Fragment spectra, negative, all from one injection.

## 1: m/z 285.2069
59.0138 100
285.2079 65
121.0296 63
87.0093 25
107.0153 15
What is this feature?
Composition C16H29O4-; not identified further. Estimated probability 1.00. It comes off at 20.1 min. Energy setting: 30.
Annotated peaks: 59.0138 C2H3O2-; 87.0093 C3H3O3-; 121.0296 C7H5O2-; 285.2079 C16H29O4- precursor

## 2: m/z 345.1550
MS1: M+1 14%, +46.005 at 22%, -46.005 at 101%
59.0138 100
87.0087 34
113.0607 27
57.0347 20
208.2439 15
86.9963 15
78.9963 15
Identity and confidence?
Composition C16H25O8-; not identified further. Estimated probability 0.97. It comes off at 20.0 min. Energy setting: 30.
Annotated peaks: 57.0347 C3H5O-; 59.0138 C2H3O2-; 87.0087 C3H3O3-; 113.0607 C6H9O2-

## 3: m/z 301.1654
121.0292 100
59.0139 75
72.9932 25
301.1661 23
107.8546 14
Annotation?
Composition C15H25O6-; not identified further. Estimated probability 0.96. It comes off at 20.0 min. Energy setting: 30.
Annotated peaks: 59.0139 C2H3O2-; 72.9932 C2HO3-; 121.0292 C7H5O2-; 301.1661 C15H25O6- precursor

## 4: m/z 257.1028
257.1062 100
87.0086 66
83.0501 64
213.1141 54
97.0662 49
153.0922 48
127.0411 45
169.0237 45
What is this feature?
Composition C12H17O6-; not identified further. Estimated probability 0.96. It comes off at 20.1 min. Energy setting: 30.
Annotated peaks: 83.0501 C5H7O-; 87.0086 C3H3O3-; 97.0662 C6H9O-; 153.0922 C9H13O2-; 213.1141 C11H17O4- (CO2 lost)

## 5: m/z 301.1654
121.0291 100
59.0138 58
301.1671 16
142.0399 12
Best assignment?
Composition C15H25O6-; not identified further. Estimated probability 0.91. It comes off at 20.1 min. Energy setting: 30.
Annotated peaks: 59.0138 C2H3O2-; 121.0291 C7H5O2-; 301.1671 C15H25O6- precursor

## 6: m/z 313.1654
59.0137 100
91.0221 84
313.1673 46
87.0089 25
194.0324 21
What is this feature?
Composition C16H25O6-; not identified further. Another ion of the same compound would help confirm this. Estimated probability 0.93. It comes off at 20.0 min. Energy setting: 30.
Annotated peaks: 59.0137 C2H3O2-; 87.0089 C3H3O3-; 313.1673 C16H25O6- precursor

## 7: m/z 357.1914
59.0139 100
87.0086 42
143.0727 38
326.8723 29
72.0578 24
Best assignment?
Composition C18H29O7-; not identified further. Estimated probability 0.91. It comes off at 20.0 min. Energy setting: 30.
Annotated peaks: 59.0139 C2H3O2-; 87.0086 C3H3O3-

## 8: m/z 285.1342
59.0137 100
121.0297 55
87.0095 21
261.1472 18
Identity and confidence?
Composition C14H21O6-; not identified further. Estimated probability 0.91. It comes off at 20.1 min. Energy setting: 30.
Annotated peaks: 59.0137 C2H3O2-; 87.0095 C3H3O3-; 121.0297 C7H5O2-

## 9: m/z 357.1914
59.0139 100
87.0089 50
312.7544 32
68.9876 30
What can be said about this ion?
Composition C18H29O7-; not identified further. Estimated probability 0.92. It comes off at 20.1 min. Energy setting: 30.
Annotated peaks: 59.0139 C2H3O2-; 87.0089 C3H3O3-

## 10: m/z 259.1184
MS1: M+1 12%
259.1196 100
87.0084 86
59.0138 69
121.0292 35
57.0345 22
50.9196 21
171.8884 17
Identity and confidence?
Composition C12H19O6-; not identified further. Estimated probability 0.99. It comes off at 20.1 min. Energy setting: 30.
Annotated peaks: 57.0345 C3H5O-; 59.0138 C2H3O2-; 87.0084 C3H3O3-; 121.0292 C7H5O2-; 259.1196 C12H19O6- precursor

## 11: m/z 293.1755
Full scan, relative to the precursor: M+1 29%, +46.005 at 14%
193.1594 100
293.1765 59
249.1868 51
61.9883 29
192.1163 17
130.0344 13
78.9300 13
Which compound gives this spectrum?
Composition C17H25O4-; not identified further. Estimated probability 0.99. It comes off at 20.1 min. Energy setting: 30.
Annotated peaks: 192.1163 C12H16O2-•; 193.1594 C13H21O-; 249.1868 C16H25O2- (CO2 lost); 293.1765 C17H25O4- precursor

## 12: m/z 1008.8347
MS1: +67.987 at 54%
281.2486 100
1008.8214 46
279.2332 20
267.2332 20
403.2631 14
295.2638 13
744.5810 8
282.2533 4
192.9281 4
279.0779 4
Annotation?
No annotation. It comes off at 20.1 min. Energy setting: 30.

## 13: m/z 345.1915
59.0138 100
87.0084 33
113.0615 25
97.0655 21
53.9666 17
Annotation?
Composition C17H29O7-; not identified further. Estimated probability 0.97. It comes off at 20.1 min. Energy setting: 30.
Annotated peaks: 59.0138 C2H3O2-; 87.0084 C3H3O3-; 97.0655 C6H9O-; 113.0615 C6H9O2-

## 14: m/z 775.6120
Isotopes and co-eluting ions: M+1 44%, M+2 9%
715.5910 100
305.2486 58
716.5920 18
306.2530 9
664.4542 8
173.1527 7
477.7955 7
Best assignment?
Unknown. It comes off at 20.1 min. Energy setting: 30.

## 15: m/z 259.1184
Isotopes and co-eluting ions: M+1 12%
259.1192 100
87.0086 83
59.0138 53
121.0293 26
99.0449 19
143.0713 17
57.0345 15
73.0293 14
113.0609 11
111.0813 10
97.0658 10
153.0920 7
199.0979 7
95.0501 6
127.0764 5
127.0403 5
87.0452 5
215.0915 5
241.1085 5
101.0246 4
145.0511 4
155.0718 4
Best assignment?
Composition C12H19O6-; not identified further. Estimated probability 0.99. It comes off at 20.0 min. Energy setting: 30.
Annotated peaks: 57.0345 C3H5O-; 59.0138 C2H3O2-; 73.0293 C3H5O2-; 87.0086 C3H3O3-; 87.0452 C4H7O2-; 95.0501 C6H7O-; 97.0658 C6H9O-; 99.0449 C5H7O2-; 101.0246 C4H5O3-; 111.0813 C7H11O-; 113.0609 C6H9O2-; 121.0293 C7H5O2-; 127.0403 C6H7O3-; 127.0764 C7H11O2-; 143.0713 C7H11O3-; 145.0511 C6H9O4-; 153.0920 C9H13O2-; 155.0718 C8H11O3-; 199.0979 C10H15O4- (C2H4O2 lost); 215.0915 C10H15O5- (C2H4O lost); 241.1085 C12H17O5- (H2O lost); 259.1192 C12H19O6- precursor

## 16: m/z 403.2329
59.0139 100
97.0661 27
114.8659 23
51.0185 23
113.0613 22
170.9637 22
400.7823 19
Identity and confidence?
Composition C20H35O8-; not identified further. Estimated probability 0.98. It comes off at 20.0 min. Energy setting: 30.
Annotated peaks: 59.0139 C2H3O2-; 97.0661 C6H9O-; 113.0613 C6H9O2-

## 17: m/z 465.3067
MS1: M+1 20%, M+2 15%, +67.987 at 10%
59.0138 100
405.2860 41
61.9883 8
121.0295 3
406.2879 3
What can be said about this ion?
Level 4: C23H45O9-. It comes off at 20.1 min. Energy setting: 30.
Annotated peaks: 59.0138 C2H3O2-; 405.2860 C21H41O7- (C2H4O2 lost)

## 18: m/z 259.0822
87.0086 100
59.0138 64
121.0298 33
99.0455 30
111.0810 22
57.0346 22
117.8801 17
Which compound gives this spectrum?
Composition C11H15O7-; not identified further. Estimated probability 0.99. It comes off at 20.1 min. Energy setting: 30.
Annotated peaks: 57.0346 C3H5O-; 59.0138 C2H3O2-; 87.0086 C3H3O3-; 99.0455 C5H7O2-; 111.0810 C7H11O-; 121.0298 C7H5O2-

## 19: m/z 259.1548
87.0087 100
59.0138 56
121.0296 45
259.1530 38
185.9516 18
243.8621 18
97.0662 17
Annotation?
Composition C13H23O5-; not identified further. Estimated probability 0.99. It comes off at 20.0 min. Energy setting: 30.
Annotated peaks: 59.0138 C2H3O2-; 87.0087 C3H3O3-; 97.0662 C6H9O-; 121.0296 C7H5O2-; 259.1530 C13H23O5- precursor

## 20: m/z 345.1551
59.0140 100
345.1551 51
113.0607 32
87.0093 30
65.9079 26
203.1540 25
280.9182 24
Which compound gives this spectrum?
Composition C16H25O8-; not identified further. Estimated probability 0.97. It comes off at 20.1 min. Energy setting: 30.
Annotated peaks: 59.0140 C2H3O2-; 87.0093 C3H3O3-; 113.0607 C6H9O2-; 345.1551 C16H25O8- precursor

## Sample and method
Source: Caenorhabditis elegans
Acquired on: Thermo Orbitrap ID-X Tribrid
Sample metadata: genotype: osm-8(dr170) ptr-23(dr180) double mutant; material: whole worms (day 1 adults); time: day 1 adult; method: negative mode lipidomics, C18; medium: NGM plates with OP50, 51 mM NaCl; chromatography: Reversed phase; Thermo Accucore Vanquish C18+ UHPLC (100 x 2.1mm, 1.5um)
Data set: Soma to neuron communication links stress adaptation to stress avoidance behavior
